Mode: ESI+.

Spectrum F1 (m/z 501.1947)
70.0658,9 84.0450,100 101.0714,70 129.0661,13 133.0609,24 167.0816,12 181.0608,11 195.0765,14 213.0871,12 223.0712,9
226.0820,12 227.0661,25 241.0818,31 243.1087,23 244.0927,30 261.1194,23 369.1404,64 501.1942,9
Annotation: Likely formula C19H28N6O10 ([M+H]+, ion C19H29N6O10+). Class: Polypeptides. Estimated probability 0.97. Energy setting: 30.
Peak formulas, by exact mass: m/z 70.0658 C4H8N+ | m/z 84.0450 C4H6NO+ | m/z 101.0714 C4H9N2O+ | m/z 129.0661 C5H9N2O2+ | m/z 133.0609 C4H9N2O3+ | m/z 167.0816 C8H11N2O2+ | m/z 181.0608 C8H9N2O3+ | m/z 195.0765 C9H11N2O3+ | m/z 213.0871 C9H13N2O4+ | m/z 223.0712 C10H11N2O4+ | m/z 226.0820 C9H12N3O4+ | m/z 227.0661 C9H11N2O5+ | m/z 241.0818 C10H13N2O5+ | m/z 243.1087 C9H15N4O4+ | m/z 244.0927 C9H14N3O5+ | m/z 261.1194 C9H17N4O5+ | m/z 369.1404 C15H21N4O7+ | m/z 501.1942 C19H29N6O10+ precursor

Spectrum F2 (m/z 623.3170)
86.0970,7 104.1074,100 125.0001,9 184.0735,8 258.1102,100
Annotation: No annotation. Energy setting: 30.

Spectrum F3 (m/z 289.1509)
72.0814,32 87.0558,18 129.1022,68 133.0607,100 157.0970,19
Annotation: Likely formula C11H20N4O5 ([M+H]+, ion C11H21N4O5+). Estimated probability 1.00. Energy setting: 30.
Peak formulas, by exact mass: m/z 72.0814 C4H10N+ | m/z 87.0558 C3H7N2O+ | m/z 129.1022 C6H13N2O+ | m/z 133.0607 C4H9N2O3+ | m/z 157.0970 C7H13N2O2+
Possible structures for C11H20N4O5 [M+H]+ (probability): Gly-Val-Asn, CC(C)C(NC(=O)CN)C(=O)NC(CC(N)=O)C(=O)O: 0.39 | other: 0.61

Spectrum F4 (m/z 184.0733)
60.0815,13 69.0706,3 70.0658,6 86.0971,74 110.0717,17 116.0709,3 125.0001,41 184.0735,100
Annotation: The ion is C5H15NO4P+. Class: Organonitrogen compounds. Estimated probability 1.00. Energy setting: 30.
Peak formulas, by exact mass: m/z 60.0815 C3H10N+ | m/z 69.0706 C5H9+ | m/z 70.0658 C4H8N+ | m/z 86.0971 C5H12N+ | m/z 125.0001 C2H6O4P+ | m/z 184.0735 C5H15NO4P+ precursor

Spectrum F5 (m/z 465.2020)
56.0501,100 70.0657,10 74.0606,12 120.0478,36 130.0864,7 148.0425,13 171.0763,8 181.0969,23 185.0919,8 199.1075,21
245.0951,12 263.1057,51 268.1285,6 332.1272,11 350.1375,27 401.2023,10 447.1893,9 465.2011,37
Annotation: Likely formula C18H32N4O8S ([M+H]+, ion C18H33N4O8S+). Class: Polypeptides. Estimated probability 0.96. Energy setting: 30.
Peak formulas, by exact mass: m/z 56.0501 C3H6N+ | m/z 70.0657 C4H8N+ | m/z 74.0606 C3H8NO+ | m/z 120.0478 C4H10NOS+ | m/z 130.0864 C6H12NO2+ | m/z 148.0425 C5H10NO2S+ | m/z 171.0763 C7H11N2O3+ | m/z 181.0969 C9H13N2O2+ | m/z 185.0919 C8H13N2O3+ | m/z 199.1075 C9H15N2O3+ | m/z 245.0951 C10H17N2O3S+ | m/z 263.1057 C10H19N2O4S+ | m/z 268.1285 C12H18N3O4+ | m/z 332.1272 C13H22N3O5S+ | m/z 350.1375 C13H24N3O6S+ | m/z 401.2023 C17H29N4O7+ | m/z 465.2011 C18H33N4O8S+ precursor
Possible structures for C18H32N4O8S [M+H]+ (probability): CC(O)C(N)C(=O)NC(C(=O)NC(CCS(C)=O)C(=O)N1CCCC1C(=O)O)C(C)O (in silico): 0.10 | other: 0.90

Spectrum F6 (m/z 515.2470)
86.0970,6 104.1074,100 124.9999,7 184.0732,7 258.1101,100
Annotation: Unassigned. Energy setting: 30.

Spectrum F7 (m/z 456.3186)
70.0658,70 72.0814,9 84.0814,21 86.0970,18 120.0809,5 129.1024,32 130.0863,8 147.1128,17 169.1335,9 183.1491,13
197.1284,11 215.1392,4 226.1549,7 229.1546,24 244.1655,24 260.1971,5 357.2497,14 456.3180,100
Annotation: Likely formula C22H41N5O5 ([M+H]+, ion C22H42N5O5+). Class: Polypeptides. Estimated probability 0.94. Energy setting: 30.
Peak formulas, by exact mass: m/z 70.0658 C4H8N+ | m/z 72.0814 C4H10N+ | m/z 84.0814 C5H10N+ | m/z 86.0970 C5H12N+ | m/z 120.0809 C8H10N+ | m/z 129.1024 C6H13N2O+ | m/z 130.0863 C6H12NO2+ | m/z 147.1128 C6H15N2O2+ | m/z 169.1335 C9H17N2O+ | m/z 183.1491 C10H19N2O+ | m/z 197.1284 C10H17N2O2+ | m/z 215.1392 C10H19N2O3+ | m/z 226.1549 C11H20N3O2+ | m/z 229.1546 C11H21N2O3+ | m/z 244.1655 C11H22N3O3+ | m/z 260.1971 C12H26N3O3+ | m/z 357.2497 C17H33N4O4+ | m/z 456.3180 C22H42N5O5+ precursor
Possible structures for C22H41N5O5 [M+H]+ (probability): CC(C)CC(N)C(=O)NC(C(=O)N1CCCC1C(=O)NC(CCCCN)C(=O)O)C(C)C (in silico): 0.04 | CCC(C)C(NC(=O)C(N)C(C)C)C(=O)N1CCCC1C(=O)NC(CCCCN)C(=O)O (in silico): 0.03 | CC(C)CC(NC(=O)C(N)C(C)C)C(=O)N1CCCC1C(=O)NC(CCCCN)C(=O)O (in silico): 0.03 | other: 0.90

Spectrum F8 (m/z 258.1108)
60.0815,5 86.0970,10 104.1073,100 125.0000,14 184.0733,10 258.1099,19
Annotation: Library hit: Glycero-3-phosphocholine; C8H21NO6P; [M]+; C(C[N+](C)(C)C)OP(=O)(O)OCC(O)CO. Class: Glycerophospholipids. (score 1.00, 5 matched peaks) Co-elutes with F2, which gives this ion as a fragment: possibly formed in the source. Energy setting: 30.
Peak formulas, by exact mass: m/z 60.0815 C3H10N+ | m/z 86.0970 C5H12N+ | m/z 104.1073 C5H14NO+ | m/z 125.0000 C2H6O4P+ | m/z 184.0733 C5H15NO4P+ | m/z 258.1099 C8H21NO6P+ precursor

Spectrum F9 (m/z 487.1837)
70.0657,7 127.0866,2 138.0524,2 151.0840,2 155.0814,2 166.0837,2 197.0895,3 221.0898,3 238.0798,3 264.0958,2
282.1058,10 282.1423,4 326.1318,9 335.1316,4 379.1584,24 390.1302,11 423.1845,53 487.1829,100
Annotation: Likely formula C18H32N4O8S ([M+Na]+, ion C18H32N4NaO8S+). Class: Polypeptides. This ion alone may not settle the call. Estimated probability 0.92. Energy setting: 30.
Peak formulas, by exact mass: m/z 70.0657 C4H8N+ | m/z 127.0866 C6H11N2O+ | m/z 138.0524 C5H9NNaO2+ | m/z 151.0840 C6H12N2NaO+ | m/z 155.0814 C7H11N2O2+ | m/z 166.0837 C7H13NNaO2+ | m/z 197.0895 C7H14N2NaO3+ | m/z 221.0898 C9H14N2NaO3+ | m/z 238.0798 C8H13N3NaO4+ | m/z 264.0958 C10H15N3NaO4+ | m/z 282.1423 C11H21N3NaO4+ | m/z 326.1318 C12H21N3NaO6+ | m/z 379.1584 C15H24N4NaO6+ | m/z 390.1302 C13H25N3NaO7S+ | m/z 423.1845 C17H28N4NaO7+ | m/z 487.1829 C18H32N4NaO8S+ precursor

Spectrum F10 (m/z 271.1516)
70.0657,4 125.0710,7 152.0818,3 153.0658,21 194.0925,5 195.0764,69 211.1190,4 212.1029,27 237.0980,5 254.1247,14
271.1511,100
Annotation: Likely formula C10H18N6O3 ([M+H]+, ion C10H19N6O3+). Class: Carboxylic acids and derivatives. Estimated probability 0.96. Energy setting: 30.
Peak formulas, by exact mass: m/z 70.0657 C4H8N+ | m/z 125.0710 C6H9N2O+ | m/z 152.0818 C7H10N3O+ | m/z 153.0658 C7H9N2O2+ | m/z 194.0925 C9H12N3O2+ | m/z 211.1190 C9H15N4O2+ | m/z 212.1029 C9H14N3O3+ | m/z 254.1247 C10H16N5O3+ | m/z 271.1511 C10H19N6O3+ precursor
Possible structures for C10H18N6O3 [M+H]+ (probability): N=C(N)NCCCC1NC(=O)C(CC(N)=O)NC1=O (in silico): 0.13 | other: 0.87

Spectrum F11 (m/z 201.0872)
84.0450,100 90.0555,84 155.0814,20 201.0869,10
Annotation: The ion is C8H13N2O4+. Class: Carboxylic acids and derivatives. Estimated probability 1.00. Energy setting: 30.
Peak formulas, by exact mass: m/z 84.0450 C4H6NO+ | m/z 90.0555 C3H8NO2+ | m/z 155.0814 C7H11N2O2+ | m/z 201.0869 C8H13N2O4+ precursor

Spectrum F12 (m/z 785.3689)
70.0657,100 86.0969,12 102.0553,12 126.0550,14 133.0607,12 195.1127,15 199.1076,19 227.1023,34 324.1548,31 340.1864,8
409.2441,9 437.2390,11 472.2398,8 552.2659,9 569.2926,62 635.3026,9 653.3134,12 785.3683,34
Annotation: Likely formula C33H52N8O14 ([M+H]+, ion C33H53N8O14+). Class: Polypeptides. Estimated probability 0.96. Energy setting: 30.
Peak formulas, by exact mass: m/z 70.0657 C4H8N+ | m/z 86.0969 C5H12N+ | m/z 102.0553 C4H8NO2+ | m/z 126.0550 C6H8NO2+ | m/z 133.0607 C4H9N2O3+ | m/z 195.1127 C10H15N2O2+ | m/z 199.1076 C9H15N2O3+ | m/z 227.1023 C10H15N2O4+ | m/z 324.1548 C15H22N3O5+ | m/z 340.1864 C16H26N3O5+ | m/z 653.3134 C29H45N6O11+ | m/z 785.3683 C33H53N8O14+ precursor
Possible structures for C33H52N8O14 [M+H]+ (probability): CC(C)CC(NC(=O)C(CCC(=O)O)NC(=O)C1CCCN1C(=O)C1CCCN1C(=O)C(CO)NC(=O)C(N)CCC(=O)O)C(=O)NC(CC(N)=O)C(=O)O (in silico): 0.10 | CCC(C)C(NC(=O)C(CCC(=O)O)NC(=O)C1CCCN1C(=O)C1CCCN1C(=O)C(CO)NC(=O)C(N)CCC(=O)O)C(=O)NC(CC(N)=O)C(=O)O (in silico): 0.04 | other: 0.86

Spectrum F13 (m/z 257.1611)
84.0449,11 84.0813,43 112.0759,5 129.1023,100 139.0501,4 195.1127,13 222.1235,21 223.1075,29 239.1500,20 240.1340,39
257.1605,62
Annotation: The ion is C11H21N4O3+. Class: Carboxylic acids and derivatives. Estimated probability 0.99. Energy setting: 30.
Peak formulas, by exact mass: m/z 84.0449 C4H6NO+ | m/z 84.0813 C5H10N+ | m/z 112.0759 C6H10NO+ | m/z 129.1023 C6H13N2O+ | m/z 139.0501 C6H7N2O2+ | m/z 195.1127 C10H15N2O2+ | m/z 222.1235 C11H16N3O2+ | m/z 239.1500 C11H19N4O2+ | m/z 240.1340 C11H18N3O3+ | m/z 257.1605 C11H21N4O3+ precursor
Possible structures (probability): NCCCCC1NC(=O)C(CCC(N)=O)NC1=O as [M+H]+ (in silico): 0.06 | NC(=O)CCC(N)C(=O)NC1CCCCNC1=O as [M+H]+ (in silico): 0.05 | Gln-Lys, NCCCCC(NC(=O)C(N)CCC(N)=O)C(=O)O as [M+H-H2O]+: 0.04 | other: 0.85

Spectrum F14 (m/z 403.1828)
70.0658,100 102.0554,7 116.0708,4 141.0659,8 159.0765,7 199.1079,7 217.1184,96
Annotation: Likely formula C16H26N4O8 ([M+H]+, ion C16H27N4O8+). Class: Polypeptides. Estimated probability 1.00. Energy setting: 30.
Peak formulas, by exact mass: m/z 70.0658 C4H8N+ | m/z 102.0554 C4H8NO2+ | m/z 116.0708 C5H10NO2+ | m/z 141.0659 C6H9N2O2+ | m/z 159.0765 C6H11N2O3+ | m/z 199.1079 C9H15N2O3+ | m/z 217.1184 C9H17N2O4+

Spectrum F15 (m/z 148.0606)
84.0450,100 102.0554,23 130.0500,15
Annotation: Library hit: glutamic acid; C5H9NO4; [M+H]+; NC(CCC(=O)O)C(=O)O. No standard was run, so an isomer is possible. (Organic acids and derivatives > Carboxylic acids and derivatives). Energy setting: 30.
Peak formulas, by exact mass: m/z 84.0450 C4H6NO+ | m/z 102.0554 C4H8NO2+ | m/z 130.0500 C5H8NO3+

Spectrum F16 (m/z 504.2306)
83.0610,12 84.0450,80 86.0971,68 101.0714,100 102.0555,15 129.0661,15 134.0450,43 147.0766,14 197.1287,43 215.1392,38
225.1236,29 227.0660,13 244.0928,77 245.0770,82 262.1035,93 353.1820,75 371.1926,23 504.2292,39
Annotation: Likely formula C20H33N5O10 ([M+H]+, ion C20H34N5O10+). Class: Polypeptides. Estimated probability 0.99. Energy setting: 30.
Peak formulas, by exact mass: m/z 83.0610 C4H7N2+ | m/z 84.0450 C4H6NO+ | m/z 86.0971 C5H12N+ | m/z 101.0714 C4H9N2O+ | m/z 102.0555 C4H8NO2+ | m/z 129.0661 C5H9N2O2+ | m/z 134.0450 C4H8NO4+ | m/z 147.0766 C5H11N2O3+ | m/z 197.1287 C10H17N2O2+ | m/z 215.1392 C10H19N2O3+ | m/z 225.1236 C11H17N2O3+ | m/z 227.0660 C9H11N2O5+ | m/z 244.0928 C9H14N3O5+ | m/z 245.0770 C9H13N2O6+ | m/z 262.1035 C9H16N3O6+ | m/z 353.1820 C16H25N4O5+ | m/z 371.1926 C16H27N4O6+ | m/z 504.2292 C20H34N5O10+ precursor
Possible structures for C20H33N5O10 [M+H]+ (probability): CC(C)CC(NC(=O)C(N)CCC(=O)O)C(=O)NC(CCC(N)=O)C(=O)NC(CC(=O)O)C(=O)O (in silico): 0.12 | other: 0.88

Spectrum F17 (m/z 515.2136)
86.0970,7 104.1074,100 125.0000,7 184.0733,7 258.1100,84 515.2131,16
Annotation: The ion is C16H41N2O12P2+. Class: Glycerophospholipids. Estimated probability 0.96. Energy setting: 30.
Peak formulas, by exact mass: m/z 86.0970 C5H12N+ | m/z 104.1074 C5H14NO+ | m/z 125.0000 C2H6O4P+ | m/z 184.0733 C5H15NO4P+ | m/z 258.1100 C8H21NO6P+ | m/z 515.2131 C16H41N2O12P2+ precursor

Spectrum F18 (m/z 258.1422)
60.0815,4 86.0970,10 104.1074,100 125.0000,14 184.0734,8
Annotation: No annotation. Energy setting: 30.

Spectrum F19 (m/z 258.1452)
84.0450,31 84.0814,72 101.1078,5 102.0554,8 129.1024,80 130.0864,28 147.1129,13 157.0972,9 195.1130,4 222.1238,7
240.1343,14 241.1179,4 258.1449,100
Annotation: The ion is C11H20N3O4+. Class: Carboxylic acids and derivatives. Estimated probability 1.00. Energy setting: 30.
Peak formulas, by exact mass: m/z 84.0450 C4H6NO+ | m/z 84.0814 C5H10N+ | m/z 101.1078 C5H13N2+ | m/z 102.0554 C4H8NO2+ | m/z 129.1024 C6H13N2O+ | m/z 130.0864 C6H12NO2+ | m/z 147.1129 C6H15N2O2+ | m/z 157.0972 C7H13N2O2+ | m/z 195.1130 C10H15N2O2+ | m/z 222.1238 C11H16N3O2+ | m/z 240.1343 C11H18N3O3+ | m/z 241.1179 C11H17N2O4+ | m/z 258.1449 C11H20N3O4+ precursor

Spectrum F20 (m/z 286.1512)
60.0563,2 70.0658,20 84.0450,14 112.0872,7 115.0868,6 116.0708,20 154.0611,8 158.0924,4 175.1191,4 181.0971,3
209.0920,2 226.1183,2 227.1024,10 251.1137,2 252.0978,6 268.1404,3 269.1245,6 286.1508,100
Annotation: The ion is C11H20N5O4+. Class: Carboxylic acids and derivatives. Estimated probability 1.00. Energy setting: 30.
Peak formulas, by exact mass: m/z 70.0658 C4H8N+ | m/z 84.0450 C4H6NO+ | m/z 112.0872 C5H10N3+ | m/z 115.0868 C5H11N2O+ | m/z 116.0708 C5H10NO2+ | m/z 154.0611 C6H8N3O2+ | m/z 158.0924 C6H12N3O2+ | m/z 175.1191 C6H15N4O2+ | m/z 181.0971 C9H13N2O2+ | m/z 209.0920 C10H13N2O3+ | m/z 226.1183 C10H16N3O3+ | m/z 227.1024 C10H15N2O4+ | m/z 251.1137 C11H15N4O3+ | m/z 268.1404 C11H18N5O3+ | m/z 269.1245 C11H17N4O4+ | m/z 286.1508 C11H20N5O4+ precursor

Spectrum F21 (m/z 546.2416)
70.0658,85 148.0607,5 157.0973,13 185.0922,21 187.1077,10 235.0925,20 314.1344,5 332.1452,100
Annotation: Likely formula C22H35N5O11 ([M+H]+, ion C22H36N5O11+). Class: Polypeptides. Estimated probability 0.98. Energy setting: 30.
Peak formulas, by exact mass: m/z 70.0658 C4H8N+ | m/z 148.0607 C5H10NO4+ | m/z 157.0973 C7H13N2O2+ | m/z 185.0922 C8H13N2O3+ | m/z 187.1077 C8H15N2O3+ | m/z 235.0925 C8H15N2O6+ | m/z 314.1344 C13H20N3O6+ | m/z 332.1452 C13H22N3O7+
Possible structures for C22H35N5O11 [M+H]+ (probability): CC(C)C(NC(=O)C(N)CC(=O)O)C(=O)N1CCCC1C(=O)NC(CO)C(=O)NC(CCC(=O)O)C(=O)O (in silico): 0.08 | CC(C)C(N)C(=O)NC(CC(=O)O)C(=O)N1CCCC1C(=O)NC(CO)C(=O)NC(CCC(=O)O)C(=O)O (in silico): 0.04 | other: 0.88

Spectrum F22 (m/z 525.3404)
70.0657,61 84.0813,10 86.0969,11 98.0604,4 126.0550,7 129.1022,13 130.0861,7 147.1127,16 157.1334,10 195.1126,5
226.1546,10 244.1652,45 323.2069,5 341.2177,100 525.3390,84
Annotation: Likely formula C25H44N6O6 ([M+H]+, ion C25H45N6O6+). Class: Polypeptides. Estimated probability 0.99. Energy setting: 30.
Peak formulas, by exact mass: m/z 70.0657 C4H8N+ | m/z 84.0813 C5H10N+ | m/z 86.0969 C5H12N+ | m/z 98.0604 C5H8NO+ | m/z 126.0550 C6H8NO2+ | m/z 129.1022 C6H13N2O+ | m/z 130.0861 C6H12NO2+ | m/z 147.1127 C6H15N2O2+ | m/z 157.1334 C8H17N2O+ | m/z 195.1126 C10H15N2O2+ | m/z 226.1546 C11H20N3O2+ | m/z 244.1652 C11H22N3O3+ | m/z 341.2177 C16H29N4O4+ | m/z 525.3390 C25H45N6O6+ precursor
Possible structures for C25H44N6O6 [M+H]+ (probability): CCC(C)C(NC(=O)C(C)N)C(=O)N1CCCC1C(=O)N1CCCC1C(=O)NC(CCCCN)C(=O)O (in silico): 0.15 | CC(C)CC(NC(=O)C(C)N)C(=O)N1CCCC1C(=O)N1CCCC1C(=O)NC(CCCCN)C(=O)O (in silico): 0.09 | other: 0.76

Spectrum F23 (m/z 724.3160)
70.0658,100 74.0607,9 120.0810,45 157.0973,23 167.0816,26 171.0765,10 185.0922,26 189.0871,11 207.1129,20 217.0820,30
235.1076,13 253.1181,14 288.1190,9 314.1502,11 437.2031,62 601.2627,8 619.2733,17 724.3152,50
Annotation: Likely formula C31H45N7O13 ([M+H]+, ion C31H46N7O13+). Class: Polypeptides. Estimated probability 0.93. Energy setting: 30.
Peak formulas, by exact mass: m/z 70.0658 C4H8N+ | m/z 74.0607 C3H8NO+ | m/z 120.0810 C8H10N+ | m/z 157.0973 C7H13N2O2+ | m/z 167.0816 C8H11N2O2+ | m/z 171.0765 C7H11N2O3+ | m/z 185.0922 C8H13N2O3+ | m/z 189.0871 C7H13N2O4+ | m/z 207.1129 C11H15N2O2+ | m/z 217.0820 C8H13N2O5+ | m/z 235.1076 C12H15N2O3+ | m/z 253.1181 C12H17N2O4+ | m/z 288.1190 C11H18N3O6+ | m/z 314.1502 C17H20N3O3+ | m/z 601.2627 C28H37N6O9+ | m/z 619.2733 C28H39N6O10+ | m/z 724.3152 C31H46N7O13+ precursor
Possible structures for C31H45N7O13 [M+H]+ (probability): CC(NC(=O)C(CC(=O)O)NC(=O)C(N)C(C)O)C(=O)N1CCCC1C(=O)NC(CO)C(=O)NC(Cc1ccccc1)C(=O)NC(CO)C(=O)O (in silico): 0.20 | other: 0.80

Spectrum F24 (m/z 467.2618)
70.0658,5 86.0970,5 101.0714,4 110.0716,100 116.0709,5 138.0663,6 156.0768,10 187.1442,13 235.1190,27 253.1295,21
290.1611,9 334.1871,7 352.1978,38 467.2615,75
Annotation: Likely formula C21H34N6O6 ([M+H]+, ion C21H35N6O6+). Class: Polypeptides. Estimated probability 0.99. Energy setting: 30.
Peak formulas, by exact mass: m/z 70.0658 C4H8N+ | m/z 86.0970 C5H12N+ | m/z 101.0714 C4H9N2O+ | m/z 110.0716 C5H8N3+ | m/z 116.0709 C5H10NO2+ | m/z 138.0663 C6H8N3O+ | m/z 156.0768 C6H10N3O2+ | m/z 187.1442 C9H19N2O2+ | m/z 235.1190 C11H15N4O2+ | m/z 253.1295 C11H17N4O3+ | m/z 290.1611 C14H20N5O2+ | m/z 334.1871 C16H24N5O3+ | m/z 352.1978 C16H26N5O4+ | m/z 467.2615 C21H35N6O6+ precursor
Possible structures for C21H34N6O6 [M+H]+ (probability): CC(C)CC(N)C(=O)NC(C(=O)NC(Cc1cnc[nH]1)C(=O)N1CCCC1C(=O)O)C(C)O (in silico): 0.08 | CCC(C)C(N)C(=O)NC(C(=O)NC(Cc1cnc[nH]1)C(=O)N1CCCC1C(=O)O)C(C)O (in silico): 0.04 | other: 0.88

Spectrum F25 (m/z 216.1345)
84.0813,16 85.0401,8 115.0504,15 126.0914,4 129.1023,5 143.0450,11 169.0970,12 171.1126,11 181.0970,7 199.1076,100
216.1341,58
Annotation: The ion is C9H18N3O3+. Class: Carboxylic acids and derivatives. Estimated probability 0.99. Energy setting: 30.
Peak formulas, by exact mass: m/z 84.0813 C5H10N+ | m/z 85.0401 C3H5N2O+ | m/z 115.0504 C4H7N2O2+ | m/z 126.0914 C7H12NO+ | m/z 129.1023 C6H13N2O+ | m/z 143.0450 C5H7N2O3+ | m/z 169.0970 C8H13N2O2+ | m/z 171.1126 C8H15N2O2+ | m/z 181.0970 C9H13N2O2+ | m/z 199.1076 C9H15N2O3+ | m/z 216.1341 C9H18N3O3+ precursor

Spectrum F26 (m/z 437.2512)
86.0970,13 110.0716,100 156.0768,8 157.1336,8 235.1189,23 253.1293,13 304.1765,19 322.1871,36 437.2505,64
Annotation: Likely formula C20H32N6O5 ([M+H]+, ion C20H33N6O5+). Class: Polypeptides. Estimated probability 1.00. Energy setting: 30.
Peak formulas, by exact mass: m/z 86.0970 C5H12N+ | m/z 110.0716 C5H8N3+ | m/z 156.0768 C6H10N3O2+ | m/z 157.1336 C8H17N2O+ | m/z 235.1189 C11H15N4O2+ | m/z 253.1293 C11H17N4O3+ | m/z 304.1765 C15H22N5O2+ | m/z 322.1871 C15H24N5O3+ | m/z 437.2505 C20H33N6O5+ precursor
Possible structures for C20H32N6O5 [M+H]+ (probability): CC(C)CC(NC(=O)C(C)N)C(=O)NC(Cc1cnc[nH]1)C(=O)N1CCCC1C(=O)O (in silico): 0.15 | other: 0.85

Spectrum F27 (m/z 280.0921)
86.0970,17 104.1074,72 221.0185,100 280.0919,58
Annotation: Glycero-3-phosphocholine, C[N+](C)(C)CCOP(=O)([O-])OCC(O)CO; C8H20NO6P, [M+Na]+. No standard was run. Class: Glycerophospholipids. Estimated probability 0.98. Energy setting: 30.
Peak formulas, by exact mass: m/z 86.0970 C5H12N+ | m/z 104.1074 C5H14NO+ choline | m/z 221.0185 C5H11NaO6P+ | m/z 280.0919 C8H20NNaO6P+ precursor
Possible structures for C8H20NO6P [M+Na]+ (probability): Glycero-3-phosphocholine, C[N+](C)(C)CCOP(=O)([O-])OCC(O)CO: 0.98 | other: 0.02

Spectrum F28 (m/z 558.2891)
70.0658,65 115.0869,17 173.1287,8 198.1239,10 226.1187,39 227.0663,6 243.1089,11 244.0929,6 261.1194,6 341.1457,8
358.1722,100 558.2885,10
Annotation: Likely formula C23H39N7O9 ([M+H]+, ion C23H40N7O9+). Class: Polypeptides. Estimated probability 0.99. Energy setting: 30.
Peak formulas, by exact mass: m/z 70.0658 C4H8N+ | m/z 115.0869 C5H11N2O+ | m/z 173.1287 C8H17N2O2+ | m/z 198.1239 C9H16N3O2+ | m/z 226.1187 C10H16N3O3+ | m/z 227.0663 C9H11N2O5+ | m/z 243.1089 C9H15N4O4+ | m/z 244.0929 C9H14N3O5+ | m/z 261.1194 C9H17N4O5+ | m/z 341.1457 C14H21N4O6+ | m/z 358.1722 C14H24N5O6+ | m/z 558.2885 C23H40N7O9+ precursor
Possible structures for C23H39N7O9 [M+H]+ (probability): CC(C)CC(NC(=O)C(N)CO)C(=O)N1CCCC1C(=O)NC(CCC(N)=O)C(=O)NC(CC(N)=O)C(=O)O: 0.11 | CCC(C)C(NC(=O)C(N)CO)C(=O)N1CCCC1C(=O)NC(CCC(N)=O)C(=O)NC(CC(N)=O)C(=O)O (in silico): 0.03 | other: 0.86

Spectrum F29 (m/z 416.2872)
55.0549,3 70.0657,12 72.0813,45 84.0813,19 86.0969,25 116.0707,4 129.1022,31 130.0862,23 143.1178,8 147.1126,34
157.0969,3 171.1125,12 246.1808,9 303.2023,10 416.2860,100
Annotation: Likely formula C19H37N5O5 ([M+H]+, ion C19H38N5O5+). Class: Polypeptides. Estimated probability 0.98. Energy setting: 30.
Peak formulas, by exact mass: m/z 55.0549 C4H7+ | m/z 70.0657 C4H8N+ | m/z 72.0813 C4H10N+ | m/z 84.0813 C5H10N+ | m/z 86.0969 C5H12N+ | m/z 116.0707 C5H10NO2+ | m/z 129.1022 C6H13N2O+ | m/z 130.0862 C6H12NO2+ | m/z 143.1178 C7H15N2O+ | m/z 147.1126 C6H15N2O2+ | m/z 157.0969 C7H13N2O2+ | m/z 171.1125 C8H15N2O2+ | m/z 246.1808 C11H24N3O3+ | m/z 303.2023 C13H27N4O4+ | m/z 416.2860 C19H38N5O5+ precursor
